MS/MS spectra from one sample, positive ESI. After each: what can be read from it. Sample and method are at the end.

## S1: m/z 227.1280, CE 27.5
55.0187 7 C3H3O+ (C9H16O3 lost)
55.0551 14 C4H7+ (C8H12O4 lost)
67.0551 19 C5H7+ (C7H12O4 lost)
69.0707 10 C5H9+ (C7H10O4 lost)
71.0497 4
79.0550 25 C6H7+ (C6H12O4 lost)
81.0340 4
81.0706 23 C6H9+ (C6H10O4 lost)
83.0497 4 C5H7O+ (C7H12O3 lost)
83.0863 11
91.0550 10 C7H7+ (C5H12O4 lost)
93.0705 40 C7H9+ (C5H10O4 lost)
95.0498 10 C6H7O+ (C6H12O3 lost)
95.0862 45 C7H11+ (C5H8O4 lost)
97.0290 4
97.0653 5 C6H9O+ (C6H10O3 lost)
99.0445 6 C5H7O2+ (C7H12O2 lost)
100.1125 3
105.0703 7 C8H9+ (C4H10O4 lost)
107.0497 10 C7H7O+ (C5H12O3 lost)
107.0860 28 C8H11+ (C4H8O4 lost)
109.1014 4 C8H13+ (C4H6O4 lost)
117.0704 10 C9H9+ (C3H10O4 lost)
119.0861 11 C9H11+ (C3H8O4 lost)
121.0651 10 C8H9O+ (C4H10O3 lost)
121.1016 13 C9H13+ (C3H6O4 lost)
125.0605 5 C7H9O2+ (C5H10O2 lost)
133.1013 3
135.1170 55 C10H15+ (C2H4O4 lost)
145.1013 30 C11H13+ (CH6O4 lost)
149.0596 4 C9H9O2+ (C3H10O2 lost)
163.1120 71 C11H15O+ (CH2O2 + H2O lost)
167.0706 20 C9H11O3+ (C3H8O lost)
177.0552 7
181.1227 15 C11H17O2+ (CH2O2 lost)
227.1278 100 precursor
Result: Level 3: related to the [M+H]+ ion of Dihydroactinidiolide, CC1(C)CCCC2(C)OC(=O)C=C12, with +CH2O2 (+46.0055 Da). So [M+H]+ of C12H18O4. The scaffold is a hypothesis. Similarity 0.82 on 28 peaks.

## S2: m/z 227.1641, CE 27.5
55.0551 8 C4H7+ (C9H16O3 lost)
67.0552 13 C5H7+ (C8H16O3 lost)
69.0707 16 C5H9+ (C8H14O3 lost)
71.0499 19 C4H7O+ (C9H16O2 lost)
79.0549 10 C6H7+ (C7H16O3 lost)
81.0707 27 C6H9+ (C7H14O3 lost)
85.0655 9 C5H9O+ (C8H14O2 lost)
87.0447 10 C4H7O2+ (C9H16O lost)
93.0705 34 C7H9+ (C6H14O3 lost)
95.0498 100 C6H7O+ (C7H16O2 lost)
95.0861 19 C7H11+ (C6H12O3 lost)
97.0653 23 C6H9O+ (C7H14O2 lost)
99.0447 23 C5H7O2+ (C8H16O lost)
99.0809 21 C6H11O+ (C7H12O2 lost)
105.0704 16 C8H9+ (C5H14O3 lost)
107.0860 22 C8H11+ (C5H12O3 lost)
109.0653 13 C7H9O+ (C6H14O2 lost)
109.1016 13 C8H13+ (C5H10O3 lost)
119.0860 9 C9H11+ (C4H12O3 lost)
121.1015 54 C9H13+ (C4H10O3 lost)
123.1171 42 C9H15+ (C4H8O3 lost)
125.0966 9 C8H13O+ (C5H10O2 lost)
127.0759 10 C7H11O2+ (C6H12O lost)
133.1014 27 C10H13+ (C3H10O3 lost)
139.1114 11 C9H15O+ (C4H8O2 lost)
147.1167 9 C11H15+ (C2H8O3 lost)
149.0962 18 C10H13O+ (C3H10O2 lost)
149.1325 14 C11H17+ (C2H6O3 lost)
151.1118 19 C10H15O+ (C3H8O2 lost)
153.0908 35 C9H13O2+ (C4H10O lost)
167.1069 47 C10H15O2+ (C3H8O lost)
171.1020 8 C9H15O3+ (C4H8 lost)
173.1325 15 C13H17+ (3 H2O lost)
191.1428 20 C13H19O+ (2 H2O lost)
209.1536 32 C13H21O2+ (H2O lost)
227.1642 53 precursor
Result: Likely formula C13H22O3 ([M+H]+, ion C13H23O3+). (p = 0.92).

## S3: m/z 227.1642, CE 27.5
55.0551 27 C4H7+ (C9H16O3 lost)
67.0552 16 C5H7+ (C8H16O3 lost)
69.0707 33 C5H9+ (C8H14O3 lost)
71.0500 24 C4H7O+ (C9H16O2 lost)
81.0707 49 C6H9+ (C7H14O3 lost)
83.0863 20 C6H11+ (C7H12O3 lost)
87.0447 24 C4H7O2+ (C9H16O lost)
91.0551 16 C7H7+ (C6H16O3 lost)
93.0705 62 C7H9+ (C6H14O3 lost)
95.0498 100 C6H7O+ (C7H16O2 lost)
95.0861 36 C7H11+ (C6H12O3 lost)
97.0655 30 C6H9O+ (C7H14O2 lost)
99.0447 28 C5H7O2+ (C8H16O lost)
99.0811 21 C6H11O+ (C7H12O2 lost)
100.1127 32
105.0703 27 C8H9+ (C5H14O3 lost)
107.0861 42 C8H11+ (C5H12O3 lost)
109.0654 20 C7H9O+ (C6H14O2 lost)
109.1017 24 C8H13+ (C5H10O3 lost)
119.0861 19 C9H11+ (C4H12O3 lost)
121.1015 80 C9H13+ (C4H10O3 lost)
123.1171 83 C9H15+ (C4H8O3 lost)
133.1015 35 C10H13+ (C3H10O3 lost)
135.1173 17 C10H15+ (C3H8O3 lost)
147.1169 18 C11H15+ (C2H8O3 lost)
149.0961 36 C10H13O+ (C3H10O2 lost)
149.1330 20 C11H17+ (C2H6O3 lost)
151.1119 38 C10H15O+ (C3H8O2 lost)
153.0912 36 C9H13O2+ (C4H10O lost)
163.1484 15 C12H19+ (CH2O2 + H2O lost)
167.1070 79 C10H15O2+ (C3H8O lost)
173.1329 31 C13H17+ (3 H2O lost)
191.1432 32 C13H19O+ (2 H2O lost)
209.1535 44 C13H21O2+ (H2O lost)
213.1788 19
227.1640 92 precursor
Result: Likely formula C13H22O3 ([M+H]+, ion C13H23O3+). (p = 0.91).

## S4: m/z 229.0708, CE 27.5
67.0551 24 C5H7+ (C5H6O6 lost)
71.0136 8 C3H3O2+ (C7H10O4 lost)
79.0550 17 C6H7+ (C4H6O6 lost)
81.0706 18 C6H9+ (C4H4O6 lost)
91.0548 61 C7H7+ (C3H6O6 lost)
93.0704 13 C7H9+ (C3H4O6 lost)
95.0498 15 C6H7O+ (C4H6O5 lost)
98.9760 6
103.0546 6 C8H7+ (C2H6O6 lost)
105.0705 8 C8H9+ (C2H4O6 lost)
109.0286 8 C6H5O2+ (C4H8O4 lost)
109.0652 13 C7H9O+ (C3H4O5 lost)
116.0710 4
119.0495 100 C8H7O+ (C2H6O5 lost)
121.0650 20 C8H9O+ (C2H4O5 lost)
123.0444 4
123.0809 4
133.0651 4
137.0598 40 C8H9O2+ (C2H4O4 lost)
147.0442 75 C9H7O2+ (CH6O4 lost)
149.0598 11 C9H9O2+ (CH4O4 lost)
165.0549 56 C9H9O3+ (CH2O2 + H2O lost)
167.0704 7 C9H11O3+ (CH2O3 lost)
175.0389 7 C10H7O3+ (3 H2O lost)
179.0709 5
183.0654 47 C9H11O4+ (CH2O2 lost)
193.0498 27 C10H9O4+ (2 H2O lost)
211.0603 41 C10H11O5+ (H2O lost)
211.0939 6
229.0703 9 precursor
Result: The ion is C10H13O6+. (p = 1.00).

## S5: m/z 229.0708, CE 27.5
67.0551 25 C5H7+ (C5H6O6 lost)
71.0136 7 C3H3O2+ (C7H10O4 lost)
79.0550 14 C6H7+ (C4H6O6 lost)
81.0706 16 C6H9+ (C4H4O6 lost)
91.0549 59 C7H7+ (C3H6O6 lost)
93.0705 10 C7H9+ (C3H4O6 lost)
95.0497 12 C6H7O+ (C4H6O5 lost)
103.0545 5 C8H7+ (C2H6O6 lost)
105.0702 4 C8H9+ (C2H4O6 lost)
109.0289 6 C6H5O2+ (C4H8O4 lost)
109.0652 13 C7H9O+ (C3H4O5 lost)
119.0495 100 C8H7O+ (C2H6O5 lost)
121.0651 18 C8H9O+ (C2H4O5 lost)
123.0442 5 C7H7O2+ (C3H6O4 lost)
137.0598 37 C8H9O2+ (C2H4O4 lost)
147.0442 78 C9H7O2+ (CH6O4 lost)
149.0601 10 C9H9O2+ (CH4O4 lost)
165.0548 58 C9H9O3+ (CH2O2 + H2O lost)
167.0703 7 C9H11O3+ (CH2O3 lost)
175.0391 9 C10H7O3+ (3 H2O lost)
183.0654 42 C9H11O4+ (CH2O2 lost)
193.0499 24 C10H9O4+ (2 H2O lost)
211.0604 36 C10H11O5+ (H2O lost)
229.0705 11 precursor
Result: The ion is C10H13O6+. (p = 1.00).

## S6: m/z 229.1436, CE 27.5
55.0187 13 C3H3O+ (C9H18O3 lost)
55.0551 19 C4H7+ (C8H14O4 lost)
57.0343 7 C3H5O+ (C9H16O3 lost)
67.0551 43 C5H7+ (C7H14O4 lost)
69.0708 20 C5H9+ (C7H12O4 lost)
79.0550 17 C6H7+ (C6H14O4 lost)
81.0706 94 C6H9+ (C6H12O4 lost)
83.0496 7 C5H7O+ (C7H14O3 lost)
83.0861 14 C6H11+ (C6H10O4 lost)
85.0654 9 C5H9O+ (C7H12O3 lost)
91.0547 27 C7H7+ (C5H14O4 lost)
93.0704 14 C7H9+ (C5H12O4 lost)
95.0497 7 C6H7O+ (C6H14O3 lost)
95.0862 20 C7H11+ (C5H10O4 lost)
97.0654 8 C6H9O+ (C6H12O3 lost)
105.0706 38 C8H9+ (C4H12O4 lost)
107.0860 18 C8H11+ (C4H10O4 lost)
109.0651 9 C7H9O+ (C5H12O3 lost)
109.1016 19 C8H13+ (C4H8O4 lost)
119.0859 33 C9H11+ (C3H10O4 lost)
121.1016 28 C9H13+ (C3H8O4 lost)
123.1170 37 C9H15+ (C3H6O4 lost)
129.0702 9 C10H9+ (C2H12O4 lost)
131.0856 11 C10H11+ (C2H10O4 lost)
133.1012 9 C10H13+ (C2H8O4 lost)
145.1014 16
147.1171 100 C11H15+ (CH6O4 lost)
157.1016 13 C12H13+ (H8O4 lost)
159.1165 12
165.1278 53 C11H17O+ (CH2O2 + H2O lost)
169.1011 7
173.0964 8
173.1332 7
175.1119 15 C12H15O+ (3 H2O lost)
193.1228 14 C12H17O2+ (2 H2O lost)
229.1435 45 precursor
Result: FA 12:2;O2, C12H20O4, [M+H]+ (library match). (fatty acid). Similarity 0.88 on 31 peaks.

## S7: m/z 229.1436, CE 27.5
55.0552 13 C4H7+ (C8H14O4 lost)
57.0344 20 C3H5O+ (C9H16O3 lost)
59.0499 5 C3H7O+ (C9H14O3 lost)
67.0551 100 C5H7+ (C7H14O4 lost)
69.0706 3
71.0500 4
81.0706 14 C6H9+ (C6H12O4 lost)
83.0864 9 C6H11+ (C6H10O4 lost)
91.0547 5 C7H7+ (C5H14O4 lost)
93.0706 5 C7H9+ (C5H12O4 lost)
95.0861 9 C7H11+ (C5H10O4 lost)
109.1016 97 C8H13+ (C4H8O4 lost)
111.0813 4
119.0861 10 C9H11+ (C3H10O4 lost)
137.0960 5 C9H13O+ (C3H8O3 lost)
155.1065 7 C9H15O2+ (C3H6O2 lost)
173.1176 29 C9H17O3+ (C3H4O lost)
229.1427 41 precursor
Result: Likely formula C12H20O4 ([M+H]+, ion C12H21O4+). (p = 0.95).

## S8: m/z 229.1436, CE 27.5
55.0550 7 C4H7+ (C8H14O4 lost)
57.0344 23 C3H5O+ (C9H16O3 lost)
59.0499 4
67.0551 100 C5H7+ (C7H14O4 lost)
71.0499 3
81.0706 14 C6H9+ (C6H12O4 lost)
83.0863 9 C6H11+ (C6H10O4 lost)
85.0653 4 C5H9O+ (C7H12O3 lost)
91.0548 6 C7H7+ (C5H14O4 lost)
95.0863 8 C7H11+ (C5H10O4 lost)
109.1016 92 C8H13+ (C4H8O4 lost)
111.0808 3
119.0856 6 C9H11+ (C3H10O4 lost)
137.0957 5 C9H13O+ (C3H8O3 lost)
155.1066 7 C9H15O2+ (C3H6O2 lost)
173.1173 36 C9H17O3+ (C3H4O lost)
229.1432 44 precursor
Result: Likely formula C12H20O4 ([M+H]+, ion C12H21O4+). (p = 0.96).

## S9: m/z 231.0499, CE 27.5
53.0395 22 C4H5+ (C5H6O7 lost)
55.0550 5 C4H7+ (C5H4O7 lost)
57.0344 7 C3H5O+ (C6H6O6 lost)
67.0552 5 C5H7+ (C4H4O7 lost)
68.9979 4
69.0343 100 C4H5O+ (C5H6O6 lost)
69.0707 6 C5H9+ (C4H2O7 lost)
71.0499 24 C4H7O+ (C5H4O6 lost)
81.0342 50 C5H5O+ (C4H6O6 lost)
81.0707 7 C6H9+ (C3H2O7 lost)
83.0863 5
85.0291 47 C4H5O2+ (C5H6O5 lost)
87.0083 27 C3H3O3+ (C6H8O4 lost)
93.0704 4
95.0860 5
97.0289 10 C5H5O2+ (C4H6O5 lost)
97.0654 6 C6H9O+ (C3H2O6 lost)
98.9759 6
99.0446 48 C5H7O2+ (C4H4O5 lost)
107.0858 3
109.0289 26 C6H5O2+ (C3H6O5 lost)
127.0393 50 C6H7O3+ (C3H4O4 lost)
135.1166 5
149.1327 3
159.1167 3
195.1382 5
213.0393 16 C9H9O6+ (H2O lost)
213.1479 9
231.0497 12 precursor
Result: The ion is C9H11O7+. (p = 0.99).
Structure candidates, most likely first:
O=C(O)CC(=O)OCC1OC(O)C(O)C(O)C1O as [M+H-2H2O]+ (44%)
O=C1CC(=O)OC2C(O)C(O)OC(CO1)C2O as [M+H-H2O]+ (5%)
other (51%)

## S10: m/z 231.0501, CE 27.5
53.0395 11 C4H5+ (C5H6O7 lost)
69.0343 100 C4H5O+ (C5H6O6 lost)
71.0500 7 C4H7O+ (C5H4O6 lost)
81.0342 45 C5H5O+ (C4H6O6 lost)
85.0291 46 C4H5O2+ (C5H6O5 lost)
87.0083 20 C3H3O3+ (C6H8O4 lost)
91.0549 3
97.0290 25 C5H5O2+ (C4H6O5 lost)
99.0446 25 C5H7O2+ (C4H4O5 lost)
105.0704 4
109.0289 19 C6H5O2+ (C3H6O5 lost)
119.0859 6
127.0393 32 C6H7O3+ (C3H4O4 lost)
129.0700 3
131.0858 4
143.0857 4
145.1013 5
157.1014 5
161.0964 3
171.1172 4
173.0964 3
201.0912 8
202.0780 4
203.0860 10
231.0500 5 precursor
Result: The ion is C9H11O7+. (p = 0.99).
Structure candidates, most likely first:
O=C(O)CC(=O)OCC1OC(O)C(O)C(O)C1O as [M+H-2H2O]+ (44%)
O=C1CC(=O)OC2C(O)C(O)OC(CO1)C2O as [M+H-H2O]+ (5%)
other (51%)

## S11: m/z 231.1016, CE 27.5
55.0187 5 C3H3O+ (C11H12O2 lost)
115.0543 3 C9H7+ (C5H8O3 lost)
128.0622 7
129.0702 12 C10H9+ (C4H6O3 lost)
130.0782 3
131.0856 2 C10H11+ (C4H4O3 lost)
141.0699 4
142.0779 2
143.0856 7 C11H11+ (C3H4O3 lost)
145.0650 13 C10H9O+ (C4H6O2 lost)
156.0569 4
157.0650 23 C11H9O+ (C3H6O2 lost)
158.0729 15 C11H10O+•
159.0807 9 C11H11O+ (C3H4O2 lost)
160.0882 2
169.0649 3 C12H9O+ (C2H6O2 lost)
170.0730 6
171.0806 11 C12H11O+ (C2H4O2 lost)
172.0884 44 C12H12O+•
173.0599 35 C11H9O2+ (C3H6O lost)
185.0600 4 C12H9O2+ (C2H6O lost)
186.0676 5
187.0756 14 C12H11O2+ (C2H4O lost)
188.0833 72 C12H12O2+•
189.0912 3 C12H13O2+ (C2H2O lost)
198.0674 2
200.0834 8 C13H12O2+•
201.0553 4 C12H9O3+ (C2H6 lost)
201.0911 50
202.0777 6
202.0984 3
203.0857 8
203.1064 47 C13H15O2+ (CO lost)
213.0910 5
216.0783 14 C13H12O3+•
231.1014 100 precursor
Result: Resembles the [M+H-H2O]+ spectrum of 5-(3,4-dimethoxyphenyl)penta-2,4-dienoic acid (COc1ccc(C=CC=CC(=O)O)cc1OC, m/z 217.0859); the precursor differs by +CH2. That gives C14H15O3+. The scaffold is a hypothesis. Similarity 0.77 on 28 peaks.

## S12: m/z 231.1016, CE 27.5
55.0187 7 C3H3O+ (C11H12O2 lost)
69.0343 7 C4H5O+ (C10H10O2 lost)
81.0342 3 C5H5O+ (C9H10O2 lost)
85.0293 3
115.0545 2 C9H7+ (C5H8O3 lost)
128.0622 8 C10H8+•
129.0701 13 C10H9+ (C4H6O3 lost)
131.0859 3 C10H11+ (C4H4O3 lost)
141.0698 5
142.0779 3
143.0857 7 C11H11+ (C3H4O3 lost)
145.0648 14 C10H9O+ (C4H6O2 lost)
156.0570 5
157.0649 24 C11H9O+ (C3H6O2 lost)
158.0728 14 C11H10O+•
159.0805 8 C11H11O+ (C3H4O2 lost)
169.0647 4 C12H9O+ (C2H6O2 lost)
170.0727 6
171.0806 13 C12H11O+ (C2H4O2 lost)
172.0883 47 C12H12O+•
173.0599 37 C11H9O2+ (C3H6O lost)
173.0957 2 C12H13O+ (C2H2O2 lost)
185.0603 3 C12H9O2+ (C2H6O lost)
186.0671 5
187.0754 13 C12H11O2+ (C2H4O lost)
188.0832 75 C12H12O2+•
189.0909 4 C12H13O2+ (C2H2O lost)
198.0673 3
200.0830 7
201.0545 4 C12H9O3+ (C2H6 lost)
201.0910 54
203.0864 3
203.1065 49 C13H15O2+ (CO lost)
213.0915 5
216.0783 15 C13H12O3+•
231.1015 100 precursor
Result: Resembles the [M+H-H2O]+ spectrum of 5-(3,4-dimethoxyphenyl)penta-2,4-dienoic acid (COc1ccc(C=CC=CC(=O)O)cc1OC, m/z 217.0859); the precursor differs by +CH2. That gives C14H15O3+. The scaffold is a hypothesis. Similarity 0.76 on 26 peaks.

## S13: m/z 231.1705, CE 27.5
55.0551 10 C4H7+ (C7H16N2O3 lost)
69.0344 5 C4H5O+ (C7H18N2O2 lost)
72.0816 100 C4H10N+ (C7H13NO3 lost)
86.0971 5 C5H12N+ (C6H11NO3 lost)
132.1022 4 C6H14NO2+ (C5H9NO lost)
231.1704 4 precursor
Result: Likely formula C11H22N2O3 ([M+H]+, ion C11H23N2O3+). Likely class: Carboxylic acids and derivatives. (p = 1.00).
Structure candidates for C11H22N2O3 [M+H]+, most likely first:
Valylleucine, CC(C)CC(NC(=O)C(N)C(C)C)C(=O)O (8%)
ValylIsoleucine, CCC(C)C(NC(=O)C(N)C(C)C)C(=O)O (5%)
other (87%)

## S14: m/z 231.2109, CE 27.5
55.0551 4 C4H7+ (C13H20 lost)
67.0551 12 C5H7+ (C12H20 lost)
69.0707 7 C5H9+ (C12H18 lost)
79.0550 5 C6H7+ (C11H20 lost)
81.0706 16 C6H9+ (C11H18 lost)
83.0861 3 C6H11+ (C11H16 lost)
91.0548 5 C7H7+ (C10H20 lost)
93.0705 15 C7H9+ (C10H18 lost)
95.0861 42 C7H11+ (C10H16 lost)
105.0704 11 C8H9+ (C9H18 lost)
107.0860 20 C8H11+ (C9H16 lost)
109.1017 23 C8H13+ (C9H14 lost)
119.0858 8 C9H11+ (C8H16 lost)
121.1015 22 C9H13+ (C8H14 lost)
123.1172 21 C9H15+ (C8H12 lost)
133.1015 7 C10H13+ (C7H14 lost)
135.1169 26 C10H15+ (C7H12 lost)
137.1328 4 C10H17+ (C7H10 lost)
147.1171 9 C11H15+ (C6H12 lost)
149.1326 13 C11H17+ (C6H10 lost)
161.1326 12 C12H17+ (C5H10 lost)
175.1485 12 C13H19+ (C4H8 lost)
188.0836 1
189.1639 10 C14H21+ (C3H6 lost)
231.2109 100 precursor
Result: The ion is C17H27+. (p = 1.00).
Structure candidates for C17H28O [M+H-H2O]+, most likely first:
OC1(C2CCC3CCCCC3C2)C2CCCCC21 (11%)
8-(cyclohepten-1-yl)spiro[4.5]decan-8-ol, OC1(C2=CCCCCC2)CCC2(CCCC2)CC1 (5%)
di(cycloocten-1-yl)methanol, OC(C1=CCCCCCC1)C1=CCCCCCC1 (4%)
other (80%)

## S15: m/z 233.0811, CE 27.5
55.0188 17 C3H3O+ (C10H10O3 lost)
69.0344 14 C4H5O+ (C9H8O3 lost)
79.0550 16 C6H7+ (C7H6O4 lost)
91.0549 22 C7H7+ (C6H6O4 lost)
95.0498 7 C6H7O+ (C7H6O3 lost)
97.0290 14 C5H5O2+ (C8H8O2 lost)
103.0549 7 C8H7+ (C5H6O4 lost)
105.0704 12 C8H9+ (C5H4O4 lost)
107.0497 19 C7H7O+ (C6H6O3 lost)
115.0547 14 C9H7+ (C4H6O4 lost)
117.0702 9 C9H9+ (C4H4O4 lost)
121.0650 8 C8H9O+ (C5H4O3 lost)
123.0448 6 C7H7O2+ (C6H6O2 lost)
128.0623 23 C10H8+•
129.0702 10 C10H9+ (C3H4O4 lost)
131.0496 10 C9H7O+ (C4H6O3 lost)
131.0859 20 C10H11+ (C3H2O4 lost)
133.0651 22 C9H9O+ (C4H4O3 lost)
135.0442 5 C8H7O2+ (C5H6O2 lost)
137.0599 27 C8H9O2+ (C5H4O2 lost)
141.0701 20 C11H9+ (C2H4O4 lost)
144.0572 15 C10H8O+•
145.0652 11 C10H9O+ (C3H4O3 lost)
147.0444 7 C9H7O2+ (C4H6O2 lost)
149.0601 17 C9H9O2+ (C4H4O2 lost)
159.0807 26 C11H11O+ (C2H2O3 lost)
161.0601 9 C10H9O2+ (C3H4O2 lost)
163.0754 6 C10H11O2+ (C3H2O2 lost)
169.0648 7 C12H9O+ (CH2O2 + H2O lost)
173.0599 11 C11H9O2+ (C2H4O2 lost)
187.0757 60 C12H11O2+ (CH2O2 lost)
189.0547 9 C11H9O3+ (C2H4O lost)
191.0706 8 C11H11O3+ (C2H2O lost)
205.0862 18 C12H13O3+ (CO lost)
215.0705 58 C13H11O3+ (H2O lost)
233.0810 100 precursor
Result: Likely formula C13H12O4 ([M+H]+, ion C13H13O4+). (p = 0.72).
Structure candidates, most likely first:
O=C1CCC(=O)C1=CCC=C1C(=O)CCC1=O as [M+H]+ (7%)
Arthropsolide A, C=C1OC(=O)C2(C(C=CC)C=CC(=O)C2O)C1O as [M+H-H2O]+ (6%)
Pestalotioquinol D, C=C(C#Cc1cc(O)ccc1O)CCC(=O)O as [M+H]+ (3%)
other (84%)

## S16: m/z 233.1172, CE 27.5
69.0343 4
69.0707 7 C5H9+ (C9H8O3 lost)
79.0550 15 C6H7+ (C8H10O3 lost)
91.0548 11 C7H7+ (C7H10O3 lost)
93.0704 9 C7H9+ (C7H8O3 lost)
95.0498 5 C6H7O+ (C8H10O2 lost)
97.0653 11 C6H9O+ (C8H8O2 lost)
99.0446 3
105.0703 22 C8H9+ (C6H8O3 lost)
107.0496 17 C7H7O+ (C7H10O2 lost)
107.0857 5 C8H11+ (C6H6O3 lost)
117.0703 12 C9H9+ (C5H8O3 lost)
119.0495 6 C8H7O+ (C6H10O2 lost)
119.0859 10 C9H11+ (C5H6O3 lost)
121.0651 11 C8H9O+ (C6H8O2 lost)
129.0703 4 C10H9+ (C4H8O3 lost)
130.0779 7
131.0856 8 C10H11+ (C4H6O3 lost)
135.1170 4
137.0600 8 C8H9O2+ (C6H8O lost)
143.0858 5 C11H11+ (C3H6O3 lost)
145.0651 4 C10H9O+ (C4H8O2 lost)
145.1013 56 C11H13+ (C3H4O3 lost)
147.1167 6 C11H15+ (C3H2O3 lost)
158.0728 3
159.0807 4
159.1170 10 C12H15+ (C2H2O3 lost)
163.1119 100 C11H15O+ (C3H2O2 lost)
169.1013 5 C13H13+ (CH2O2 + H2O lost)
173.0963 88 C12H13O+ (C2H4O2 lost)
187.1120 19 C13H15O+ (CH2O2 lost)
191.1068 6 C12H15O2+ (C2H2O lost)
205.1225 5 C13H17O2+ (CO lost)
215.1067 18 C14H15O2+ (H2O lost)
233.1173 26 precursor
Result: The ion is C14H17O3+. (p = 1.00).

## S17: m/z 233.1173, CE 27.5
67.0551 11 C5H7+ (C9H10O3 lost)
69.0343 16 C4H5O+ (C10H12O2 lost)
79.0550 17 C6H7+ (C8H10O3 lost)
81.0706 10 C6H9+ (C8H8O3 lost)
91.0548 29 C7H7+ (C7H10O3 lost)
93.0706 19 C7H9+ (C7H8O3 lost)
95.0499 15 C6H7O+ (C8H10O2 lost)
99.0446 19 C5H7O2+ (C9H10O lost)
105.0704 54 C8H9+ (C6H8O3 lost)
107.0496 12 C7H7O+ (C7H10O2 lost)
107.0860 10 C8H11+ (C6H6O3 lost)
117.0702 26 C9H9+ (C5H8O3 lost)
119.0495 15 C8H7O+ (C6H10O2 lost)
119.0860 17 C9H11+ (C5H6O3 lost)
121.0651 21 C8H9O+ (C6H8O2 lost)
129.0702 13 C10H9+ (C4H8O3 lost)
130.0781 9
131.0858 35 C10H11+ (C4H6O3 lost)
133.1017 11 C10H13+ (C4H4O3 lost)
143.0855 10 C11H11+ (C3H6O3 lost)
144.0934 11 C11H12+•
145.0651 19 C10H9O+ (C4H8O2 lost)
145.1013 95 C11H13+ (C3H4O3 lost)
154.0779 10 C12H10+•
158.0725 10 C11H10O+•
159.0810 11 C11H11O+ (C3H6O2 lost)
159.1170 48 C12H15+ (C2H2O3 lost)
163.1117 44 C11H15O+ (C3H2O2 lost)
169.1012 22 C13H13+ (CH2O2 + H2O lost)
173.0963 100 C12H13O+ (C2H4O2 lost)
187.1118 99 C13H15O+ (CH2O2 lost)
191.1066 10 C12H15O2+ (C2H2O lost)
197.0962 13 C14H13O+ (2 H2O lost)
205.1224 14 C13H17O2+ (CO lost)
215.1068 83 C14H15O2+ (H2O lost)
233.1172 67 precursor
Result: The ion is C14H17O3+. (p = 1.00).

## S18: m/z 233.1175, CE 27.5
69.0706 7 C5H9+ (C9H8O3 lost)
79.0550 16 C6H7+ (C8H10O3 lost)
81.0706 11 C6H9+ (C8H8O3 lost)
91.0549 18 C7H7+ (C7H10O3 lost)
93.0707 12 C7H9+ (C7H8O3 lost)
95.0499 8 C6H7O+ (C8H10O2 lost)
97.0654 15 C6H9O+ (C8H8O2 lost)
105.0704 25 C8H9+ (C6H8O3 lost)
107.0496 16 C7H7O+ (C7H10O2 lost)
107.0859 7 C8H11+ (C6H6O3 lost)
117.0703 14 C9H9+ (C5H8O3 lost)
119.0495 47 C8H7O+ (C6H10O2 lost)
119.0859 13 C9H11+ (C5H6O3 lost)
121.0652 13 C8H9O+ (C6H8O2 lost)
129.0699 6 C10H9+ (C4H8O3 lost)
130.0781 8
131.0857 13 C10H11+ (C4H6O3 lost)
133.1015 11 C10H13+ (C4H4O3 lost)
135.1170 13 C10H15+ (C4H2O3 lost)
137.0598 10
143.0856 8 C11H11+ (C3H6O3 lost)
145.0648 7 C10H9O+ (C4H8O2 lost)
145.1014 60 C11H13+ (C3H4O3 lost)
147.1168 10
159.0809 9 C11H11O+ (C3H6O2 lost)
159.1171 16 C12H15+ (C2H2O3 lost)
163.1119 53 C11H15O+ (C3H2O2 lost)
169.1015 7 C13H13+ (CH2O2 + H2O lost)
172.0885 6
173.0964 100 C12H13O+ (C2H4O2 lost)
187.1119 25 C13H15O+ (CH2O2 lost)
188.0835 14
203.1065 10
205.1230 8 C13H17O2+ (CO lost)
215.1069 30 C14H15O2+ (H2O lost)
233.1175 62 precursor
Result: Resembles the [M+H]+ spectrum of Leucodin (CC1=C2C(=O)CC(C)=C2C2OC(=O)C(C)C2CC1, m/z 247.1329); the precursor differs by -CH2. Likely C14H16O3, observed as [M+H]+. The formula is firmer than the structure. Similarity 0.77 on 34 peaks.

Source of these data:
Organism listed for the study: Forsythia viridissima
Mass spectrometer: Q Exactive
Study: Reference metabolome of Forsythia viridissima, several tissues, redundant spectra removed
